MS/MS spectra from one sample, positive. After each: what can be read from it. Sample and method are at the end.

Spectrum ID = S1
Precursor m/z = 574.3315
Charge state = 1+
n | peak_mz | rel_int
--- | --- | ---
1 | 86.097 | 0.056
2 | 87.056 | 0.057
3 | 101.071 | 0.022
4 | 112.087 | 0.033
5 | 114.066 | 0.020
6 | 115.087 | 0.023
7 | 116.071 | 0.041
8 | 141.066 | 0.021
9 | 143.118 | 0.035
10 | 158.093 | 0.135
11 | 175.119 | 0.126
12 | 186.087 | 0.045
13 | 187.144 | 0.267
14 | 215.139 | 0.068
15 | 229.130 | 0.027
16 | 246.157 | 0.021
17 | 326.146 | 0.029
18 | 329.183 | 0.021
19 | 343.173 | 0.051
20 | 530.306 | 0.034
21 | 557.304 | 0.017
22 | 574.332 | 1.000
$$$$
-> Ion C23H44N9O8+, likely [M+H]+ of C23H43N9O8; structure open. Likely class: Polypeptides. Eluted at 42 s.
Peak formulas, by exact mass: m/z 574.332 precursor; m/z 557.304 C23H41N8O8+ loss of NH3; m/z 530.306 C21H40N9O7+ loss of C2H4O; m/z 343.173 C13H23N6O5+; m/z 329.183 C14H25N4O5+; m/z 326.146 C13H20N5O5+; m/z 246.157 C9H20N5O3+; m/z 229.130 C9H17N4O3+; m/z 215.139 C10H19N2O3+; m/z 187.144 C9H19N2O2+; m/z 186.087 C7H12N3O3+; m/z 175.119 C6H15N4O2+; m/z 158.093 C6H12N3O2+; m/z 143.118 C7H15N2O+; m/z 141.066 C6H9N2O2+; m/z 116.071 C5H10NO2+; m/z 115.087 C5H11N2O+; m/z 114.066 C4H8N3O+; m/z 112.087 C5H10N3+; m/z 101.071 C4H9N2O+; m/z 87.056 C3H7N2O+; m/z 86.097 C5H12N+
Ranked candidates for C23H43N9O8 [M+H]+: CC(C)CC(NC(=O)C(N)C(C)O)C(=O)NC(CC(N)=O)C(=O)NC(C)C(=O)NC(CCCNC(=N)N)C(=O)O (in silico) 0.13; something else 0.87

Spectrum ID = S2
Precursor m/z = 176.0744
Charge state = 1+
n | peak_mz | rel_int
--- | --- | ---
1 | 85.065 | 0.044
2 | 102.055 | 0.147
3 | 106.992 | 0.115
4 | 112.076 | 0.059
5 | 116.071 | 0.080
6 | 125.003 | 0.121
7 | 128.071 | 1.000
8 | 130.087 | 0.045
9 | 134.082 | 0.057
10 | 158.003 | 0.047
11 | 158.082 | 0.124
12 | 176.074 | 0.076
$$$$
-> The ion is C7H14NO2S+. Possibly formed in the source. Eluted at 43 s.
Peak formulas, by exact mass: m/z 176.074 precursor; m/z 130.087 C6H12NO2+ loss of CH2S; m/z 128.071 C6H10NO2+ loss of CH4S; m/z 116.071 C5H10NO2+ loss of C2H4S; m/z 112.076 C6H10NO+ loss of CH4OS; m/z 102.055 C4H8NO2+ loss of C3H6S; m/z 85.065 C5H9O+ loss of C2H5NOS

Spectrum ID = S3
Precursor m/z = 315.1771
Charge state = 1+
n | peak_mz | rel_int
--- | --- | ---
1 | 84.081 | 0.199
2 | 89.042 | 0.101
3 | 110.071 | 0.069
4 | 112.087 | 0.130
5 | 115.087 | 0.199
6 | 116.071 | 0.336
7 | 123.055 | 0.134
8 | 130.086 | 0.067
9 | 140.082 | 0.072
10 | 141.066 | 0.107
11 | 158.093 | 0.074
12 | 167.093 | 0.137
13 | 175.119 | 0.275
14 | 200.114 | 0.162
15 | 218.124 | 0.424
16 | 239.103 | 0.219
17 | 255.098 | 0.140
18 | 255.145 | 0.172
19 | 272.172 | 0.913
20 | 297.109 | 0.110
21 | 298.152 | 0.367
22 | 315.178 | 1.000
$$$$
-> Ion C12H23N6O4+, likely [M+H]+ of C12H22N6O4; structure open. Likely class: Polypeptides. Eluted at 43 s.
Peak formulas, by exact mass: m/z 315.178 precursor; m/z 298.152 C12H20N5O4+ loss of NH3; m/z 272.172 C11H22N5O3+ loss of HNCO; m/z 255.145 C11H19N4O3+ loss of CH4N2O; m/z 255.098 C9H13N5O4+•; m/z 218.124 C7H16N5O3+ loss of C5H7NO; m/z 200.114 C7H14N5O2+; m/z 175.119 C6H15N4O2+; m/z 167.093 C7H11N4O+; m/z 158.093 C6H12N3O2+; m/z 141.066 C6H9N2O2+; m/z 140.082 C6H10N3O+; m/z 130.086 C6H12NO2+; m/z 123.055 C6H7N2O+; m/z 116.071 C5H10NO2+; m/z 115.087 C5H11N2O+; m/z 112.087 C5H10N3+; m/z 110.071 C5H8N3+; m/z 84.081 C5H10N+

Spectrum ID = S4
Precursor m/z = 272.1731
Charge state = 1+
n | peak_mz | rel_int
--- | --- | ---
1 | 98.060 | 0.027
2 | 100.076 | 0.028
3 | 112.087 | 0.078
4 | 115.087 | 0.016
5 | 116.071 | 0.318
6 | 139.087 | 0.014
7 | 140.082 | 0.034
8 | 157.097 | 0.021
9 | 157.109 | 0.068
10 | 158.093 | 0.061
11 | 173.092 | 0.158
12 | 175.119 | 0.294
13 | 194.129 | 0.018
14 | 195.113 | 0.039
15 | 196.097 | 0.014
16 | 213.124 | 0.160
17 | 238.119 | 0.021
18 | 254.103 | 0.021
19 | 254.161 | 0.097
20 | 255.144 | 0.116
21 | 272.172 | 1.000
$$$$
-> Ion C11H22N5O3+, likely [M+H]+ of C11H21N5O3; structure open. Likely class: Carboxylic acids and derivatives. Eluted at 32 s.
Peak formulas, by exact mass: m/z 272.172 precursor; m/z 254.161 C11H20N5O2+ loss of H2O; m/z 213.124 C10H17N2O3+ loss of CH5N3; m/z 195.113 C10H15N2O2+ loss of CH7N3O; m/z 194.129 C10H16N3O+ loss of CH6N2O2; m/z 175.119 C6H15N4O2+ loss of C5H7NO; m/z 173.092 C7H13N2O3+ loss of C4H9N3; m/z 158.093 C6H12N3O2+; m/z 157.109 C6H13N4O+; m/z 157.097 C7H13N2O2+; m/z 140.082 C6H10N3O+; m/z 139.087 C7H11N2O+; m/z 116.071 C5H10NO2+; m/z 115.087 C5H11N2O+; m/z 112.087 C5H10N3+; m/z 100.076 C5H10NO+; m/z 98.060 C5H8NO+
Ranked candidates for C11H21N5O3 [M+H]+: NC(N)=NCCCC(N)C(=O)N1CCCC1C(=O)O 0.45; something else 0.55

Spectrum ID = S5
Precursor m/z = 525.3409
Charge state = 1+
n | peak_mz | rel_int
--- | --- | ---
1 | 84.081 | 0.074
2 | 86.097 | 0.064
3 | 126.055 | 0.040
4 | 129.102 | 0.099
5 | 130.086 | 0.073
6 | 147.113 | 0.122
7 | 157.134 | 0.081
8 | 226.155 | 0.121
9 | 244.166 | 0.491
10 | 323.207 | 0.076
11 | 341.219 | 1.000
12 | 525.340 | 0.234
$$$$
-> Ion C25H45N6O6+, likely [M+H]+ of C25H44N6O6; structure open. Eluted at 41 s.
Peak formulas, by exact mass: m/z 525.340 precursor; m/z 341.219 C16H29N4O4+; m/z 323.207 C16H27N4O3+; m/z 244.166 C11H22N3O3+; m/z 226.155 C11H20N3O2+; m/z 157.134 C8H17N2O+; m/z 147.113 C6H15N2O2+; m/z 130.086 C6H12NO2+; m/z 129.102 C6H13N2O+; m/z 126.055 C6H8NO2+; m/z 86.097 C5H12N+; m/z 84.081 C5H10N+
Ranked candidates for C25H44N6O6 [M+H]+: CCC(C)C(NC(=O)C(C)N)C(=O)N1CCCC1C(=O)N1CCCC1C(=O)NC(CCCCN)C(=O)O (in silico) 0.15; CC(C)CC(NC(=O)C(C)N)C(=O)N1CCCC1C(=O)N1CCCC1C(=O)NC(CCCCN)C(=O)O (in silico) 0.09; something else 0.76

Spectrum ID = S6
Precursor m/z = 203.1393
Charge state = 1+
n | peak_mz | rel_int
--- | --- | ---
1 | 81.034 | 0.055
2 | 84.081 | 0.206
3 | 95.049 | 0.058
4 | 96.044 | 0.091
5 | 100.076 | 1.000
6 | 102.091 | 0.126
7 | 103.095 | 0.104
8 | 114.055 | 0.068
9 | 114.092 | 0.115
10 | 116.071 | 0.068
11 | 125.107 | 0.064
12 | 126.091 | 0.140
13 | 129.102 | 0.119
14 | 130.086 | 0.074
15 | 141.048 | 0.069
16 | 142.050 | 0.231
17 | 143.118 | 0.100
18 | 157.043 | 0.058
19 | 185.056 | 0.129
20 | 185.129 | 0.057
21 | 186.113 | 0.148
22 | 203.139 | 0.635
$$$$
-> The ion is C9H19N2O3+. Eluted at 34 s.
Peak formulas, by exact mass: m/z 203.139 precursor; m/z 186.113 C9H16NO3+ loss of NH3; m/z 185.129 C9H17N2O2+ loss of H2O; m/z 143.118 C7H15N2O+ loss of C2H4O2; m/z 130.086 C6H12NO2+ loss of C3H7NO; m/z 129.102 C6H13N2O+ loss of C3H6O2; m/z 126.091 C7H12NO+ loss of C2H7NO2; m/z 125.107 C7H13N2+ loss of C2H6O3; m/z 116.071 C5H10NO2+ loss of C4H9NO; m/z 114.092 C6H12NO+ loss of C3H7NO2; m/z 114.055 C5H8NO2+ loss of C4H11NO; m/z 102.091 C5H12NO+; m/z 100.076 C5H10NO+; m/z 96.044 C5H6NO+; m/z 95.049 C6H7O+; m/z 84.081 C5H10N+; m/z 81.034 C5H5O+
Ranked candidates for C9H18N2O3 [M+H]+: N-Acetylisoputreanine, CC(=O)NCCCNCCCC(=O)O 0.06; N6-Propionyl-lysine, CCC(=O)NCCCCC(N)C(=O)O 0.04; something else 0.90

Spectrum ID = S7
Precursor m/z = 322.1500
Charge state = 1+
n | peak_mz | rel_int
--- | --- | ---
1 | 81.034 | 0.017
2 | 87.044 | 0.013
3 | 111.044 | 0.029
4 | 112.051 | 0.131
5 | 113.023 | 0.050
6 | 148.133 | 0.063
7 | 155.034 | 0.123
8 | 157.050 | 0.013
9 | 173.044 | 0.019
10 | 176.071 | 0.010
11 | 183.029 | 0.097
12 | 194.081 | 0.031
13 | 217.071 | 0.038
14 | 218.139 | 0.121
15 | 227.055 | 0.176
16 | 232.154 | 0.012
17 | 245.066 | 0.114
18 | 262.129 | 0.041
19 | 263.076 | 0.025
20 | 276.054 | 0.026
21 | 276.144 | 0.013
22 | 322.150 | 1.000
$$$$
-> The ion is C13H24NO8+. Likely class: Carboxylic acids and derivatives. Eluted at 34 s.
Peak formulas, by exact mass: m/z 322.150 precursor; m/z 276.144 C12H22NO6+ loss of CH2O2; m/z 263.076 C10H15O8+ loss of C3H9N; m/z 262.129 C11H20NO6+ loss of C2H4O2; m/z 245.066 C10H13O7+ loss of C3H11NO; m/z 232.154 C11H22NO4+ loss of C2H2O4; m/z 227.055 C10H11O6+ loss of C3H13NO2; m/z 218.139 C10H20NO4+; m/z 217.071 C9H13O6+; m/z 194.081 C10H12NO3+; m/z 176.071 C10H10NO2+; m/z 173.044 C7H9O5+; m/z 157.050 C7H9O4+; m/z 155.034 C7H7O4+; m/z 148.133 C7H18NO2+; m/z 113.023 C5H5O3+; m/z 111.044 C6H7O2+; m/z 87.044 C4H7O2+; m/z 81.034 C5H5O+
Ranked candidates for C13H24NO8 [M]+: C[N+](C)(C)CCOCCOC(=O)CC(O)(CC(=O)O)C(=O)O (in silico) 0.23; something else 0.77

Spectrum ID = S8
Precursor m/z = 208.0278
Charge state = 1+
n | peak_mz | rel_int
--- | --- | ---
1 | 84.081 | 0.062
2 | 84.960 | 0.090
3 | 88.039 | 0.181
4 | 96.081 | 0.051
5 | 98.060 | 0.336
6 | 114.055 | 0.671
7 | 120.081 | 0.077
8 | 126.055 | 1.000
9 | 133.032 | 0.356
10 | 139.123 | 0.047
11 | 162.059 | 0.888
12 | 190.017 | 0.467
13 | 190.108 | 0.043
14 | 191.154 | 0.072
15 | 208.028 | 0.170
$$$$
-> The ion is C6H10NO5S+. This ion alone may not settle the call. Eluted at 33 s.
Peak formulas, by exact mass: m/z 208.028 precursor; m/z 190.017 C6H8NO4S+ loss of H2O; m/z 133.032 C5H9O2S+ loss of CHNO3; m/z 126.055 C6H8NO2+ loss of H2O3S; m/z 114.055 C5H8NO2+ loss of CH2O3S; m/z 98.060 C5H8NO+; m/z 88.039 C3H6NO2+; m/z 84.081 C5H10N+

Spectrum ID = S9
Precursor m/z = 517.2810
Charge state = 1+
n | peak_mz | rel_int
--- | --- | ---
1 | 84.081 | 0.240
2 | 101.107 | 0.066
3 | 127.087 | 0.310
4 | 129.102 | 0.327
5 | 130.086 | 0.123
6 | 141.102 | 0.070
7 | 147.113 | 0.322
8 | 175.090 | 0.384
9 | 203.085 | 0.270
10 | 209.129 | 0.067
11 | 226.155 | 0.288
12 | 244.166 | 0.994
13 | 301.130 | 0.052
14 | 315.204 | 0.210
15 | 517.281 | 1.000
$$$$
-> Ion C22H41N6O6S+, likely [M+H]+ of C22H40N6O6S; structure open. Likely class: Polypeptides. Eluted at 39 s.
Peak formulas, by exact mass: m/z 517.281 precursor; m/z 315.204 C14H27N4O4+; m/z 301.130 C7H21N6O5S+; m/z 244.166 C11H22N3O3+; m/z 226.155 C11H20N3O2+; m/z 209.129 C11H17N2O2+; m/z 175.090 C7H15N2OS+; m/z 147.113 C6H15N2O2+; m/z 141.102 C7H13N2O+; m/z 130.086 C6H12NO2+; m/z 129.102 C6H13N2O+; m/z 127.087 C6H11N2O+; m/z 101.107 C5H13N2+; m/z 84.081 C5H10N+
Ranked candidates for C22H40N6O6S [M+H]+: CSCCC(NC(=O)C(C)N)C(=O)NC(C)C(=O)N1CCCC1C(=O)NC(CCCCN)C(=O)O (in silico) 0.19; something else 0.81

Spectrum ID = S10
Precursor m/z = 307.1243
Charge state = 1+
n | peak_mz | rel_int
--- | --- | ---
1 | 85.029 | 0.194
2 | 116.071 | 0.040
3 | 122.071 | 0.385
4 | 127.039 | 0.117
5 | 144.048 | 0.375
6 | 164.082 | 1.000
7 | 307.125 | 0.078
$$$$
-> Ion C14H19N4O2S+, likely [M]+ of C14H19N4O2S; structure open. Likely class: Diazines. Eluted at 44 s.
Peak formulas, by exact mass: m/z 307.125 precursor; m/z 164.082 C8H10N3O+; m/z 144.048 C6H10NOS+; m/z 122.071 C6H8N3+; m/z 116.071 C5H10NO2+; m/z 85.029 C4H5O2+
Ranked candidates for C14H19N4O2S [M]+: CC(=O)Nc1nc(C)ncc1C[n+]1csc(CCO)c1C (in silico) 0.20; CC(=O)OCCc1sc[n+](Cc2cnc(C)nc2N)c1C 0.09; CC(=O)Nc1ccc(C[n+]2csc(CCO)c2C)c(N)n1 0.03; something else 0.68

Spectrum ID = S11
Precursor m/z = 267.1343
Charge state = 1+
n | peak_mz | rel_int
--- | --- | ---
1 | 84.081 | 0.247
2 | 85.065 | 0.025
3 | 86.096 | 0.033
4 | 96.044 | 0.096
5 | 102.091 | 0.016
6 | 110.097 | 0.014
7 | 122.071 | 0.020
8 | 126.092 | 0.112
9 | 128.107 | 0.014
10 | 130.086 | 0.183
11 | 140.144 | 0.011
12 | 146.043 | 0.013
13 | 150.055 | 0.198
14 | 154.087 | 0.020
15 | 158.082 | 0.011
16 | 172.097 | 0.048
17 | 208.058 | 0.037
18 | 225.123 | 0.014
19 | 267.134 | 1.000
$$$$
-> The ion is C13H19N2O4+. Likely class: Carboxylic acids and derivatives. Eluted at 40 s.
Peak formulas, by exact mass: m/z 267.134 precursor; m/z 225.123 C11H17N2O3+ loss of C2H2O; m/z 172.097 C8H14NO3+ loss of C5H5NO; m/z 158.082 C7H12NO3+; m/z 154.087 C8H12NO2+; m/z 150.055 C8H8NO2+; m/z 130.086 C6H12NO2+; m/z 128.107 C7H14NO+; m/z 126.092 C7H12NO+; m/z 110.097 C7H12N+; m/z 102.091 C5H12NO+; m/z 96.044 C5H6NO+; m/z 86.096 C5H12N+; m/z 85.065 C5H9O+; m/z 84.081 C5H10N+
Ranked candidates for C13H18N2O4 [M+H]+: CC(=O)NC(CCCCn1ccc(=O)cc1)C(=O)O (in silico) 0.12; CC(=O)NC(CCCC[n+]1cccc(O)c1)C(=O)[O-] (in silico) 0.03; something else 0.85

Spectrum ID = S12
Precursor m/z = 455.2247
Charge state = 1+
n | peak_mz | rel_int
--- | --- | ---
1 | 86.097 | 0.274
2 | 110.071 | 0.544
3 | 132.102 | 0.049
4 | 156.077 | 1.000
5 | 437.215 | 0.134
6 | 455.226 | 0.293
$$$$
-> Ion C19H31N6O7+, likely [M+H]+ of C19H30N6O7; structure open. Eluted at 38 s.
Peak formulas, by exact mass: m/z 455.226 precursor; m/z 437.215 C19H29N6O6+ loss of H2O; m/z 156.077 C6H10N3O2+; m/z 132.102 C6H14NO2+; m/z 110.071 C5H8N3+; m/z 86.097 C5H12N+

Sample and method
Source: Mus musculus
Instrument: Q Exactive
Material: feces
Data set: IHCair BSH mouse fecal QE
Accession: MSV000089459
